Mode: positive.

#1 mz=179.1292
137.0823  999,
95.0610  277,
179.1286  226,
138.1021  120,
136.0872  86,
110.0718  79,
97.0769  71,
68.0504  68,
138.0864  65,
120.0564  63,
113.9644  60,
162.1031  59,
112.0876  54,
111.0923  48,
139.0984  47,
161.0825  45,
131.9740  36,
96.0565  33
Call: The ion is C9H15N4+. Elutes at 262 s.
Annotated peaks: 68.0504 C4H6N+; 95.0610 C5H7N2+; 97.0769 C5H9N2+; 110.0718 C5H8N3+; 111.0923 C6H11N2+; 112.0876 C5H10N3+; 120.0564 C6H6N3+; 136.0872 C7H10N3+; 137.0823 C6H9N4+; 139.0984 C6H11N4+; 162.1031 C9H12N3+; 179.1286 C9H15N4+ (precursor)

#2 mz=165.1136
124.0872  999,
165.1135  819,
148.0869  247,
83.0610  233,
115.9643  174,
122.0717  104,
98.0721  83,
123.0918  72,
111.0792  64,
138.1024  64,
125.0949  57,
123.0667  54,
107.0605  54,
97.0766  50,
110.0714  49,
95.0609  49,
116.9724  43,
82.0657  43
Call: The ion is C8H13N4+. Elutes at 267 s.
Annotated peaks: 82.0657 C5H8N+; 83.0610 C4H7N2+; 95.0609 C5H7N2+; 97.0766 C5H9N2+; 98.0721 C4H8N3+; 107.0605 C6H7N2+; 110.0714 C5H8N3+; 122.0717 C6H8N3+; 123.0667 C5H7N4+; 123.0918 C7H11N2+; 124.0872 C6H10N3+; 138.1024 C7H12N3+; 148.0869 C8H10N3+; 165.1135 C8H13N4+ (precursor)

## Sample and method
MS platform: Q Exactive
Method: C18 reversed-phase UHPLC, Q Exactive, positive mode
Run type: blank
Study: Lab Serum Samples - No Phree Kit 020520
Accession: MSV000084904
